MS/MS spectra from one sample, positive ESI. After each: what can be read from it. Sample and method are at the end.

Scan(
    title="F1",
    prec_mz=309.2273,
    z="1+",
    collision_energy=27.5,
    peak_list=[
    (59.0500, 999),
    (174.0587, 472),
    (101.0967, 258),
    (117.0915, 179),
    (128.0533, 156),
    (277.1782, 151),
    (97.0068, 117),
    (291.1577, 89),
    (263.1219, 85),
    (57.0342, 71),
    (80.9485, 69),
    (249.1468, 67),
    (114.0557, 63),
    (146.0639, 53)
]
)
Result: Ion C15H33O6+, likely [M+H]+ of C15H32O6; structure open. Confidence 0.98. Elutes at 0.9 min.
Peak assignments: 117.0915 C6H13O2+ | 101.0967 C6H13O+ | 59.0500 C3H7O+ | 57.0342 C3H5O+

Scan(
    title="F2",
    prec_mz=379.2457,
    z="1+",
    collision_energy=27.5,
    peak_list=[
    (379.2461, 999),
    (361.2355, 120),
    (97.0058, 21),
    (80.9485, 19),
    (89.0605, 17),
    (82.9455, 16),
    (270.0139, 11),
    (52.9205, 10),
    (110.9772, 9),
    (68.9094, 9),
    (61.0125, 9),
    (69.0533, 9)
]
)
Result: Ion C20H36NaO5+, likely [M+Na]+ of C20H36O5; structure open. Confidence 0.94. Elutes at 1.0 min.
Peak assignments: 379.2461 C20H36NaO5+ precursor | 361.2355 C20H34NaO4+ (H2O lost)
Candidates for C20H36O5 [M+Na]+, with the chance of each: 13,14-dihydro Prostaglandin E1, CCCCCC(O)CCC1C(O)CC(=O)C1CCCCCCC(=O)O 0.31 | CCCCCCCC(O)C1C(O)CC(=O)C1CCCCCCC(=O)O 0.04 | CCCCC(O)CCCC1C(O)CC(=O)C1CCCCCCC(=O)O 0.03 | not listed 0.62

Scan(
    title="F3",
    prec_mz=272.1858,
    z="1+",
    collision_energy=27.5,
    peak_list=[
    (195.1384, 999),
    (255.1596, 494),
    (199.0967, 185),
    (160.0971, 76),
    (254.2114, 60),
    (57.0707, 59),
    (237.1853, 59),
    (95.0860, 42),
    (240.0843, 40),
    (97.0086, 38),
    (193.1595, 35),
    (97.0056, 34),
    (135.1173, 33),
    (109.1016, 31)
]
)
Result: Composition C14H26NO4+; not identified further. Confidence 0.99. Elutes at 1.1 min.
Peak assignments: 255.1596 C14H23O4+ (NH3 lost) | 199.0967 C10H15O4+ (C4H11N lost) | 195.1384 C12H19O2+ (C2H7NO2 lost) | 160.0971 C7H14NO3+ | 95.0860 C7H11+ | 57.0707 C4H9+

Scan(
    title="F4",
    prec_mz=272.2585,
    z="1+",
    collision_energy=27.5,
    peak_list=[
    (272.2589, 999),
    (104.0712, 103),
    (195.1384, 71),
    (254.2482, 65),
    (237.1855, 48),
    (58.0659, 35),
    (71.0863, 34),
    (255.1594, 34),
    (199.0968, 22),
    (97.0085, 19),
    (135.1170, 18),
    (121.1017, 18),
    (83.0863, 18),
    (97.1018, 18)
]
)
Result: Composition C16H34NO2+; not identified further. Confidence 0.98. Elutes at 1.2 min.
Peak assignments: 272.2589 C16H34NO2+ precursor | 254.2482 C16H32NO+ (H2O lost) | 135.1170 C10H15+ | 121.1017 C9H13+ | 104.0712 C4H10NO2+ | 97.1018 C7H13+ | 83.0863 C6H11+ | 71.0863 C5H11+ | 58.0659 C3H8N+
Candidates, with the chance of each: 2-(Dodecyldimethylammonio)acetate, CCCCCCCCCCCC[N+](C)(C)CC(=O)[O-] as [M+H]+ 0.25 | Dodecyl methacrylate, C=C(C)C(=O)OCCCCCCCCCCCC as [M+NH4]+ 0.06 | not listed 0.69

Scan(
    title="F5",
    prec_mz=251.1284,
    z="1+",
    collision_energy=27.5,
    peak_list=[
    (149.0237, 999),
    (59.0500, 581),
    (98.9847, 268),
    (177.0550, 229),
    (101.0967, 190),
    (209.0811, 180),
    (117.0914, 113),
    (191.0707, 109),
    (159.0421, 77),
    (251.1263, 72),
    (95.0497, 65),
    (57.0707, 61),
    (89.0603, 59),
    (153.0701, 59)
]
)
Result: Ion C14H19O4+, likely [M+H]+ of C14H18O4; structure open. Likely class: Benzene and substituted derivatives. Confidence 0.92. Elutes at 1.3 min.
Peak assignments: 251.1263 C14H19O4+ precursor | 209.0811 C11H13O4+ (C3H6 lost) | 191.0707 C11H11O3+ (C3H8O lost) | 177.0550 C10H9O3+ (C4H10O lost) | 153.0701 C12H9+ (C2H10O4 lost) | 149.0237 C8H5O3+ | 117.0914 C6H13O2+ | 101.0967 C6H13O+ | 95.0497 C6H7O+ | 59.0500 C3H7O+ | 57.0707 C4H9+
Candidates for C14H18O4 [M+H]+, with the chance of each: 2-O-butyl 1-O-ethyl benzene-1,2-dicarboxylate, CCCCOC(=O)c1ccccc1C(=O)OCC 0.10 | not listed 0.90

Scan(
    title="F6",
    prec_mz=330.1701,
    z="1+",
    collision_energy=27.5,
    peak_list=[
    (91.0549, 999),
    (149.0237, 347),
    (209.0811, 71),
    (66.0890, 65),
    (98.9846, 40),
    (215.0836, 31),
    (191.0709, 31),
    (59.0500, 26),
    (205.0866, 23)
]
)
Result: Composition C19H24NO4+; not identified further. Confidence 0.99. Elutes at 1.7 min.
Peak assignments: 209.0811 C11H13O4+ | 149.0237 C8H5O3+ | 91.0549 C7H7+

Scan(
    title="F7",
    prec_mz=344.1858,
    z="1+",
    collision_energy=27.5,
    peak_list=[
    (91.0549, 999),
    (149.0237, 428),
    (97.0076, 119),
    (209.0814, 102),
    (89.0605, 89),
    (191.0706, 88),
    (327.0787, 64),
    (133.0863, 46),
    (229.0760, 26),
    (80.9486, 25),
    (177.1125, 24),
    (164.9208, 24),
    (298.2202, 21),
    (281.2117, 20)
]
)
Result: Ion C20H26NO4+, likely [M+NH4]+ of C20H22O4; structure open. Likely class: Benzene and substituted derivatives. Confidence 0.92. Elutes at 1.7 min.
Peak assignments: 209.0814 C11H13O4+ | 191.0706 C11H11O3+ | 149.0237 C8H5O3+ | 91.0549 C7H7+
Candidates for C20H22O4 [M+NH4]+, with the chance of each: 3-O-(1-phenylpropyl) 1-O-propyl benzene-1,3-dicarboxylate, CCCOC(=O)c1cccc(C(=O)OC(CC)c2ccccc2)c1 0.05 | bis(1-phenylpropyl), CCC(OC(=O)C(=O)OC(CC)c1ccccc1)c1ccccc1 0.04 | CCCOC(=O)c1ccccc1C(=O)OC(CC)c1ccccc1 (in silico) 0.03 | not listed 0.88

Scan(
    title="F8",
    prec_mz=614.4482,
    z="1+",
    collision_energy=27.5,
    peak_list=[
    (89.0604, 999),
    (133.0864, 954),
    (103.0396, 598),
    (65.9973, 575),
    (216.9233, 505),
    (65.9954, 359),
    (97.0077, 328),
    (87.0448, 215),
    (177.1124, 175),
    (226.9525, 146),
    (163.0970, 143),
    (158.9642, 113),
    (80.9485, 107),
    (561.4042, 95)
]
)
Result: Composition C30H64NO11+; not identified further. Likely class: Carboxylic acids and derivatives. Confidence 0.94. Elutes at 2.0 min.
Peak assignments: 177.1124 C8H17O4+ | 163.0970 C7H15O4+ | 133.0864 C6H13O3+ | 103.0396 C4H7O3+ | 89.0604 C4H9O2+ | 87.0448 C4H7O2+

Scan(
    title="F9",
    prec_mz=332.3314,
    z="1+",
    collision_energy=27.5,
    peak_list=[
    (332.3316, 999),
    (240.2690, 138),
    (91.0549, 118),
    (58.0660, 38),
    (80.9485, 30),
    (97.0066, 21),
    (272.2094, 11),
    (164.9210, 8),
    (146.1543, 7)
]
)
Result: Benzyl-dimethyl-tetradecylammonium, CCCCCCCCCCCCCC[N+](C)(C)Cc1ccccc1 or a close isomer (C23H42N, [M]+). Likely class: Benzene and substituted derivatives. Confidence 0.93. Elutes at 2.1 min.
Peak assignments: 332.3316 C23H42N+ precursor | 240.2690 C16H34N+ (C7H8 lost) | 91.0549 C7H7+ | 58.0660 C3H8N+
Candidates for C23H42N [M]+, with the chance of each: Benzyl-dimethyl-tetradecylammonium, CCCCCCCCCCCCCC[N+](C)(C)Cc1ccccc1 0.93 | not listed 0.07

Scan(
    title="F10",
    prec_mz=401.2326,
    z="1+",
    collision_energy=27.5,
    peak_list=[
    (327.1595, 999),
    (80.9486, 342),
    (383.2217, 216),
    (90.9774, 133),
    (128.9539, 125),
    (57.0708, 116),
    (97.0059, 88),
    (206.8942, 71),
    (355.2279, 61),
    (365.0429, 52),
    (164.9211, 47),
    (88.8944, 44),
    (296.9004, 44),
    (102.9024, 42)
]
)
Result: Ion C24H33O5+, likely [M+H]+ of C24H32O5; structure open. Confidence 0.94. Elutes at 2.2 min.
Peak assignments: 383.2217 C24H31O4+ (H2O lost) | 355.2279 C23H31O3+ (CH2O2 lost) | 327.1595 C20H23O4+ (C4H10O lost) | 57.0708 C4H9+

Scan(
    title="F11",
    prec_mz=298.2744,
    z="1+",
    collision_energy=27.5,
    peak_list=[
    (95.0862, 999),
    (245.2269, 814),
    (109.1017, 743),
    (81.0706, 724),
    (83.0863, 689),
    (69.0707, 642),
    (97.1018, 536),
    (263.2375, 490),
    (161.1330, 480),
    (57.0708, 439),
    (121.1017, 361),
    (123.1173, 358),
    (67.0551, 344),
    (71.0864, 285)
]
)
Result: Composition C18H36NO2+; not identified further. Confidence 1.00. Elutes at 2.5 min.
Peak assignments: 263.2375 C18H31O+ (H2O + NH3 lost) | 245.2269 C18H29+ (2 H2O + NH3 lost) | 161.1330 C12H17+ | 123.1173 C9H15+ | 121.1017 C9H13+ | 109.1017 C8H13+ | 97.1018 C7H13+ | 95.0862 C7H11+ | 83.0863 C6H11+ | 81.0706 C6H9+ | 71.0864 C5H11+ | 69.0707 C5H9+ | 67.0551 C5H7+ | 57.0708 C4H9+

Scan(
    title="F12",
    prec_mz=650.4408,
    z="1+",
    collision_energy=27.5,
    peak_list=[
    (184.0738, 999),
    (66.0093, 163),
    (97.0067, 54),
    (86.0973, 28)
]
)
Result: Composition C33H65NO9P+; not identified further. Likely class: Glycerophospholipids. Confidence 0.98. Elutes at 4.2 min.
Peak assignments: 184.0738 C5H15NO4P+ | 66.0093 C4H2O+•

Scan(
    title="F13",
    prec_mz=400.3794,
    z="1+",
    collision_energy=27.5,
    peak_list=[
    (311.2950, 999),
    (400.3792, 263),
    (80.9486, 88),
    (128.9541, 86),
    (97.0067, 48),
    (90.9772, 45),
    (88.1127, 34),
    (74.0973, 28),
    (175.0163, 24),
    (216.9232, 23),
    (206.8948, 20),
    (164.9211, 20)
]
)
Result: Composition C24H50NO3+; not identified further. Confidence 0.99. Elutes at 4.3 min.
Peak assignments: 400.3792 C24H50NO3+ precursor | 311.2950 C20H39O2+ (C4H11NO lost)
Candidates for C24H50NO3 [M]+, with the chance of each: 2-hydroxyethyl-dimethyl-(2-octadecanoyloxyethyl)azanium, CCCCCCCCCCCCCCCCCC(=O)OCC[N+](C)(C)CCO 0.43 | not listed 0.57

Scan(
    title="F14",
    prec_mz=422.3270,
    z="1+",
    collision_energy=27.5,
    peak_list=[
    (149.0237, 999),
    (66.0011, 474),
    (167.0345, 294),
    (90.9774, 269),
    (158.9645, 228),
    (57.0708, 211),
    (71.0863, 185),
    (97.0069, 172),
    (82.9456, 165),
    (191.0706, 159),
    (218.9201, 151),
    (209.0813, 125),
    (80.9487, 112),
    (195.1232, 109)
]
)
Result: Composition C25H44NO4+; not identified further. Likely class: Benzene and substituted derivatives. Confidence 0.96. Elutes at 4.9 min.
Peak assignments: 209.0813 C11H13O4+ | 191.0706 C11H11O3+ | 167.0345 C8H7O4+ | 149.0237 C8H5O3+ | 71.0863 C5H11+ | 57.0708 C4H9+
Candidates for C25H40O4 [M+NH4]+, with the chance of each: 3-O-nonyl 1-O-octyl benzene-1,3-dicarboxylate, CCCCCCCCCOC(=O)c1cccc(C(=O)OCCCCCCCC)c1 0.04 | 1-O-propyl 3-O-tetradecyl benzene-1,3-dicarboxylate, CCCCCCCCCCCCCCOC(=O)c1cccc(C(=O)OCCC)c1 0.04 | 1-O-propyl 4-O-tetradecyl benzene-1,4-dicarboxylate, CCCCCCCCCCCCCCOC(=O)c1ccc(C(=O)OCCC)cc1 0.04 | not listed 0.88

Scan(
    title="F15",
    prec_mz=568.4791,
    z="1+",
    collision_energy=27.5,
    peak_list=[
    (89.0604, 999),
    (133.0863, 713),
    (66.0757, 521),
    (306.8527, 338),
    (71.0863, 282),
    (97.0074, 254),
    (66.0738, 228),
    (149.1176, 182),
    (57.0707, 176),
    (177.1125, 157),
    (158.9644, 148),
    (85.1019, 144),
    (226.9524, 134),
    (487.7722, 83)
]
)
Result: Ion C30H66NO8+, likely [M+NH4]+ of C30H62O8; structure open. Likely class: Organooxygen compounds. Confidence 0.95. Elutes at 5.4 min.
Peak assignments: 149.1176 C7H17O3+ | 85.1019 C6H13+ | 71.0863 C5H11+ | 57.0707 C4H9+
Candidates for C30H62O8 [M+NH4]+, with the chance of each: CCCCCCCCCCCCCCCCOCCOCCOCCOCCOCCOCCOCCO 0.51 | not listed 0.49

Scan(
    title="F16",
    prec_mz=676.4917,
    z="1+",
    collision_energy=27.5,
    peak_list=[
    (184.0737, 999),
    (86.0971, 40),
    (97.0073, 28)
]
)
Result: [M+H]+ of PC 28:1, C36H70NO8P. Confidence 0.99. Elutes at 7.3 min.
Peak assignments: 184.0737 C5H15NO4P+ | 86.0971 C5H12N+

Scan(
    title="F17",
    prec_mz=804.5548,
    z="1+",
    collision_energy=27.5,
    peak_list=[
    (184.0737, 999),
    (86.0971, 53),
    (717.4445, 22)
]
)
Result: Level 3: PC 38:7 | C46H78NO8P | [M+H]+. Only the total of carbons and double bonds is known. Elutes at 8.2 min.
Peak assignments: 184.0737 C5H15NO4P+ | 86.0971 C5H12N+

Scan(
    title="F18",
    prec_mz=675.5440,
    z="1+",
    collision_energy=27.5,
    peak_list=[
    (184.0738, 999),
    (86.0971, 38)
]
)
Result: Ion C37H76N2O6P+, likely [M+H]+ of C37H75N2O6P; structure open. Confidence 0.96. Elutes at 8.5 min.
Peak assignments: 184.0738 C5H15NO4P+

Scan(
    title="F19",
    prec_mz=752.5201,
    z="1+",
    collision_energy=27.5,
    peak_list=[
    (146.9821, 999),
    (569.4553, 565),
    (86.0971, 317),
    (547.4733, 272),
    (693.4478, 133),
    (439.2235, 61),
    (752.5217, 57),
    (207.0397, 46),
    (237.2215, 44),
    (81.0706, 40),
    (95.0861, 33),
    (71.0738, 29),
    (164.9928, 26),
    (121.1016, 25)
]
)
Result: Composition C40H76NNaO8P+; not identified further. Likely class: Glycerophospholipids. Confidence 0.93. Elutes at 8.6 min.
Peak assignments: 752.5217 C40H76NNaO8P+ precursor | 693.4478 C37H67NaO8P+ (C3H9N lost) | 547.4733 C35H63O4+ | 439.2235 C21H37NaO6P+ | 237.2215 C16H29O+ | 207.0397 C5H13NaO5P+ | 146.9821 C2H5NaO4P+ | 86.0971 C5H12N+

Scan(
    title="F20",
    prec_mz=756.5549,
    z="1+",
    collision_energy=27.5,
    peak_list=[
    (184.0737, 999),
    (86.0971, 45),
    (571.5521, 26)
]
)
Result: Ion C42H79NO8P+, likely [M+H]+ of C42H78NO8P; structure open. Likely class: Glycerophospholipids. Confidence 0.95. Elutes at 8.9 min.
Peak assignments: 184.0737 C5H15NO4P+ | 86.0971 C5H12N+

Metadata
Source: Homo sapiens
Acquired on: Thermo Q Exactive Orbitrap
Material: Adipocyte spheroids
Treatment: adipogenic differentiation cocktail
Strain: TERT-hWA
Extract: ACN phase
Time: day 12
Method: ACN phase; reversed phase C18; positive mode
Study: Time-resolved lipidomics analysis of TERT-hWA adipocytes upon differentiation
